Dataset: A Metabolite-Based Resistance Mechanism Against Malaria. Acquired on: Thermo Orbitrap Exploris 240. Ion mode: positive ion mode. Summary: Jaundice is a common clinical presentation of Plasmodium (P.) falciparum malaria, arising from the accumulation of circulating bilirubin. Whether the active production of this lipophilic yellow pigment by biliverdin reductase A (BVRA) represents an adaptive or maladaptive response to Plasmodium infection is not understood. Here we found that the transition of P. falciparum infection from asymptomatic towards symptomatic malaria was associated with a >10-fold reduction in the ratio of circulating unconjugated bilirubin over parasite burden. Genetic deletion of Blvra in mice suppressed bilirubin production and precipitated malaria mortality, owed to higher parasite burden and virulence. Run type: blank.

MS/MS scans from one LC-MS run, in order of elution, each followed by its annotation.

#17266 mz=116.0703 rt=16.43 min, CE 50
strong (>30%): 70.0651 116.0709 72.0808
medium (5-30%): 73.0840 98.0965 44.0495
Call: Proline, O=C(O)C1CCCN1; C5H9NO2, [M+H]+. No standard was run.
Ranked candidates for C5H9NO2 [M+H]+: Proline, O=C(O)C1CCCN1 93% | not listed 7%
Annotated peaks: 44.0495 C2H6N+ | 70.0651 C4H8N+ pyrrolinium (proline/pyrrolidine immonium) | 72.0808 C4H10N+ | 116.0709 C5H10NO2+ (precursor)

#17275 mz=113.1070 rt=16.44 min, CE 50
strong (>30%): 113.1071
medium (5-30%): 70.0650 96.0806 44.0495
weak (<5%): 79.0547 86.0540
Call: Composition C6H13N2+; not identified further.
Ranked candidates for C6H12N2 [M+H]+: 2,4,5-trimethyl-2,3-dihydro-1H-imidazole, CC1=C(C)NC(C)N1 6% | 5,6-dimethyl-1,2,3,6-tetrahydropyrazine, CC1=NCCNC1C 6% | 1,2,3,6,7,8-hexahydro-1,4-diazocine, C1=NCCNCCC1 6% | 1-[(2R)-pyrrolidin-2-yl]ethanimine, CC(=N)C1CCCN1 3% | not listed 79%
Annotated peaks: 44.0495 C2H6N+ | 70.0650 C4H8N+ | 96.0806 C6H10N+ | 113.1071 C6H13N2+ (precursor)

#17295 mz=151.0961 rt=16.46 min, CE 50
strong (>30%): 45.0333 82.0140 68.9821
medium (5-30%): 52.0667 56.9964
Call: Composition C6H15O4+; not identified further.
Ranked candidates for C6H14O4 [M+H]+: Triethylene glycol, OCCOCCOCCO 25% | not listed 75%
Annotated peaks: 45.0333 C2H5O+ | 56.9964 C2HO2+

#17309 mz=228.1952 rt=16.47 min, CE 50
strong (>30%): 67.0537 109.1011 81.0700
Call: Composition C13H26NO2+; not identified further.
Annotated peaks: 67.0537 C5H7+ | 81.0700 C6H9+ | 109.1011 C8H13+

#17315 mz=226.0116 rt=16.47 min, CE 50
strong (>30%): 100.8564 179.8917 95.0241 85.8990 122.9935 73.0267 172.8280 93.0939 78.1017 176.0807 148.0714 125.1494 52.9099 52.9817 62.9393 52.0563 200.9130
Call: Unassigned.

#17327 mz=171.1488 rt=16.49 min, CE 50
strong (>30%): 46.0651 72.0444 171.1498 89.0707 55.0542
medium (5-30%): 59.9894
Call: Ion C9H19N2O+, likely [M+H]+ of C9H18N2O; structure open. Class: Organic carbonic acids and derivatives.
Ranked candidates for C9H18N2O [M+H]+: 3-Cyclohexyl-1,1-dimethylurea, CN(C)C(=O)NC1CCCCC1 31% | not listed 69%
Annotated peaks: 46.0651 C2H8N+ | 55.0542 C4H7+ | 72.0444 C3H6NO+ | 89.0707 C3H9N2O+ | 171.1498 C9H19N2O+ (precursor)

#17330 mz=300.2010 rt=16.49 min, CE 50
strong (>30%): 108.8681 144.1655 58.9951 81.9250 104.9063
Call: Not annotated.

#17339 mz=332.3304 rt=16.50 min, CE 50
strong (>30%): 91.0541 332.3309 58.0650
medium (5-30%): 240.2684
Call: [M]+ of C23H42N: Benzyl-dimethyl-tetradecylammonium, CCCCCCCCCCCCCC[N+](C)(C)Cc1ccccc1, or an isomer much like it.
Ranked candidates for C23H42N [M]+: Benzyl-dimethyl-tetradecylammonium, CCCCCCCCCCCCCC[N+](C)(C)Cc1ccccc1 96% | not listed 4%
Annotated peaks: 58.0650 C3H8N+ | 91.0541 C7H7+ | 240.2684 C16H34N+ | 332.3309 C23H42N+ (precursor)

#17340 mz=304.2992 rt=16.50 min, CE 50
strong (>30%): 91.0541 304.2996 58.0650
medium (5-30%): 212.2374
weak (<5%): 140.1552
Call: [M]+ of C21H38N: Benzododecinium, CCCCCCCCCCCC[N+](C)(C)Cc1ccccc1, or an isomer much like it.
Ranked candidates for C21H38N [M]+: Benzododecinium, CCCCCCCCCCCC[N+](C)(C)Cc1ccccc1 97% | not listed 3%
Annotated peaks: 58.0650 C3H8N+ | 91.0541 C7H7+ | 212.2374 C14H30N+ | 304.2996 C21H38N+ (precursor)

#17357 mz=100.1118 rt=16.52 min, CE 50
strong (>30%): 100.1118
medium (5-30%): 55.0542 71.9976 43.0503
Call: Composition C6H14N+; not identified further.
Annotated peaks: 55.0542 C4H7+ | 100.1118 C6H14N+ (precursor)

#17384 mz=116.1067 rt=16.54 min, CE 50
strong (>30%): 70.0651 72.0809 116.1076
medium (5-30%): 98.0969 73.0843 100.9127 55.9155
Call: Composition C6H14NO+; not identified further.
Annotated peaks: 70.0651 C4H8N+ | 72.0809 C4H10N+ | 98.0969 C6H12N+ | 116.1076 C6H14NO+ (precursor)

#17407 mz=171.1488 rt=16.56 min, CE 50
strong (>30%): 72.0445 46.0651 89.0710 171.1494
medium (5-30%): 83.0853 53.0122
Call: 3-Cyclohexyl-1,1-dimethylurea, CN(C)C(=O)NC1CCCCC1; C9H18N2O, [M+H]+. No standard was run.
Ranked candidates for C9H18N2O [M+H]+: 3-Cyclohexyl-1,1-dimethylurea, CN(C)C(=O)NC1CCCCC1 91% | not listed 9%
Annotated peaks: 46.0651 C2H8N+ | 72.0445 C3H6NO+ | 83.0853 C6H11+ (*C1CCCCC1) | 89.0710 C3H9N2O+ | 171.1494 C9H19N2O+ (precursor)

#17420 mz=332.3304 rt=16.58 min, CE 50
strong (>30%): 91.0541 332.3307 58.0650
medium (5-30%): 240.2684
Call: [M]+ of C23H42N: Benzyl-dimethyl-tetradecylammonium, CCCCCCCCCCCCCC[N+](C)(C)Cc1ccccc1, or an isomer much like it.
Ranked candidates for C23H42N [M]+: Benzyl-dimethyl-tetradecylammonium, CCCCCCCCCCCCCC[N+](C)(C)Cc1ccccc1 97% | not listed 3%
Annotated peaks: 58.0650 C3H8N+ | 91.0541 C7H7+ | 240.2684 C16H34N+ | 332.3307 C23H42N+ (precursor)

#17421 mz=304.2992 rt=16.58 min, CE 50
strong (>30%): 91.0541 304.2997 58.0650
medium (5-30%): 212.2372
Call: [M]+ of C21H38N: Benzododecinium, CCCCCCCCCCCC[N+](C)(C)Cc1ccccc1, or an isomer much like it.
Ranked candidates for C21H38N [M]+: Benzododecinium, CCCCCCCCCCCC[N+](C)(C)Cc1ccccc1 97% | not listed 3%
Annotated peaks: 58.0650 C3H8N+ | 91.0541 C7H7+ | 212.2372 C14H30N+ | 304.2997 C21H38N+ (precursor)

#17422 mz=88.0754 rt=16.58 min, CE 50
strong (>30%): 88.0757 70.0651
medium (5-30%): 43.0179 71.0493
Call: Ion C4H10NO+, likely [M+H]+ of C4H9NO; structure open.
Ranked candidates for C4H9NO [M+H]+: 3-aminobutan-2-one, CC(=O)C(C)N 12% | 4-iminobutan-2-ol, CC(O)CC=N 3% | not listed 85%
Annotated peaks: 43.0179 C2H3O+ | 70.0651 C4H8N+ | 71.0493 C4H7O+ | 88.0757 C4H10NO+ (precursor)

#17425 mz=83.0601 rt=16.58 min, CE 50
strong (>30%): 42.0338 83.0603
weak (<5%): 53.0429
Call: Composition C4H7N2+; not identified further.
Annotated peaks: 42.0338 C2H4N+ | 83.0603 C4H7N2+ (precursor)

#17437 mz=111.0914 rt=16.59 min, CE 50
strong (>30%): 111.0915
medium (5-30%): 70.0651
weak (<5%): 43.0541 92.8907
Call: Composition C6H11N2+; not identified further.
Annotated peaks: 43.0541 C3H7+ | 70.0651 C4H8N+ | 111.0915 C6H11N2+ (precursor)

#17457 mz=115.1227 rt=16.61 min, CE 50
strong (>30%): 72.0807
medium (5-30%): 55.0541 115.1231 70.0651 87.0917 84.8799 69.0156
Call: Ion C6H15N2+, likely [M+H]+ of C6H14N2; structure open.
Ranked candidates for C6H14N2 [M+H]+: 2,4,5-trimethylimidazolidine, CC1NC(C)C(C)N1 5% | 2-methyl-1,3-diazepane, CC1NCCCCN1 4% | N'-ethenylbutane-1,4-diamine, C=CNCCCCN 4% | 2-(aziridin-1-yl)-2-methylpropan-1-amine, CC(C)(CN)N1CC1 3% | not listed 84%
Annotated peaks: 55.0541 C4H7+ | 70.0651 C4H8N+ | 72.0807 C4H10N+ | 87.0917 C4H11N2+ | 115.1231 C6H15N2+ (precursor)

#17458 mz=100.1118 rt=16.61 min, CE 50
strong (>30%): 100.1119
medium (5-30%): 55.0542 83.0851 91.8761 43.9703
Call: Composition C6H14N+; not identified further.
Annotated peaks: 55.0542 C4H7+ | 83.0851 C6H11+ | 100.1119 C6H14N+ (precursor)

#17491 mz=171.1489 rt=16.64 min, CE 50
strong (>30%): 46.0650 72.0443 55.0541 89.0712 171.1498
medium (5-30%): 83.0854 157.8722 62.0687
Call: 3-Cyclohexyl-1,1-dimethylurea, CN(C)C(=O)NC1CCCCC1; C9H18N2O, [M+H]+. No standard was run.
Ranked candidates for C9H18N2O [M+H]+: 3-Cyclohexyl-1,1-dimethylurea, CN(C)C(=O)NC1CCCCC1 92% | not listed 8%
Annotated peaks: 46.0650 C2H8N+ | 55.0541 C4H7+ | 72.0443 C3H6NO+ | 83.0854 C6H11+ (*C1CCCCC1) | 89.0712 C3H9N2O+ | 171.1498 C9H19N2O+ (precursor)

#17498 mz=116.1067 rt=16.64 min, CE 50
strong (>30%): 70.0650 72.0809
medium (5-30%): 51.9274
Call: Composition C6H14NO+; not identified further.
Annotated peaks: 70.0650 C4H8N+ | 72.0809 C4H10N+

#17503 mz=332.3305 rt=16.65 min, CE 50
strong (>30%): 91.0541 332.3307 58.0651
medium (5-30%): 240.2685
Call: Composition C23H42N+; not identified further.
Annotated peaks: 58.0651 C3H8N+ | 91.0541 C7H7+ | 240.2685 C16H34N+ | 332.3307 C23H42N+ (precursor)

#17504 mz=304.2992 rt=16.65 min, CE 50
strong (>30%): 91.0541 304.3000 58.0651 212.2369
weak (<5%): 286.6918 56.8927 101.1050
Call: [M]+ of C21H38N: Benzododecinium, CCCCCCCCCCCC[N+](C)(C)Cc1ccccc1, or an isomer much like it.
Ranked candidates for C21H38N [M]+: Benzododecinium, CCCCCCCCCCCC[N+](C)(C)Cc1ccccc1 97% | not listed 3%
Annotated peaks: 58.0651 C3H8N+ | 91.0541 C7H7+ | 212.2369 C14H30N+ | 304.3000 C21H38N+ (precursor)

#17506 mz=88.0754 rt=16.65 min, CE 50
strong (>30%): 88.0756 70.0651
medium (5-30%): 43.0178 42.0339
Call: Ion C4H10NO+, likely [M+H]+ of C4H9NO; structure open.
Ranked candidates for C4H9NO [M+H]+: Dimethylacetamide, CC(=O)N(C)C 7% | N-ethylacetamide, CCNC(C)=O 6% | 2-(1-Aziridinyl)ethanol, OCCN1CC1 4% | not listed 83%
Annotated peaks: 42.0339 C2H4N+ | 43.0178 C2H3O+ | 70.0651 C4H8N+ | 88.0756 C4H10NO+ (precursor)

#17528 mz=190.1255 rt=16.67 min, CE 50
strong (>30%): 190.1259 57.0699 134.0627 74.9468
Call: Composition C9H20NOS+; not identified further.
Annotated peaks: 57.0699 C4H9+ | 134.0627 C5H12NOS+ | 190.1259 C9H20NOS+ (precursor)

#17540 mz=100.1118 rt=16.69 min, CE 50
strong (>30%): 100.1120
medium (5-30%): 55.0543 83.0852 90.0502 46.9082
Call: Composition C6H14N+; not identified further.
Annotated peaks: 55.0543 C4H7+ | 83.0852 C6H11+ | 100.1120 C6H14N+ (precursor)

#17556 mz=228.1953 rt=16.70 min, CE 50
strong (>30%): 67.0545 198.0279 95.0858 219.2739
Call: Composition C13H26NO2+; not identified further.
Annotated peaks: 67.0545 C5H7+ | 95.0858 C7H11+

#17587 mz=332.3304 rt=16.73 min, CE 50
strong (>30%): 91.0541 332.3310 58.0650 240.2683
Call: [M]+ of C23H42N: Benzyl-dimethyl-tetradecylammonium, CCCCCCCCCCCCCC[N+](C)(C)Cc1ccccc1, or an isomer much like it.
Ranked candidates for C23H42N [M]+: Benzyl-dimethyl-tetradecylammonium, CCCCCCCCCCCCCC[N+](C)(C)Cc1ccccc1 97% | not listed 3%
Annotated peaks: 58.0650 C3H8N+ | 91.0541 C7H7+ | 240.2683 C16H34N+ | 332.3310 C23H42N+ (precursor)

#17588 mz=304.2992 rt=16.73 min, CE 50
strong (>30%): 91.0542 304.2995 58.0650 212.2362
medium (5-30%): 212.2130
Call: [M]+ of C21H38N: Benzododecinium, CCCCCCCCCCCC[N+](C)(C)Cc1ccccc1, or an isomer much like it.
Ranked candidates for C21H38N [M]+: Benzododecinium, CCCCCCCCCCCC[N+](C)(C)Cc1ccccc1 97% | not listed 3%
Annotated peaks: 58.0650 C3H8N+ | 91.0542 C7H7+ | 212.2362 C14H30N+ | 304.2995 C21H38N+ (precursor)
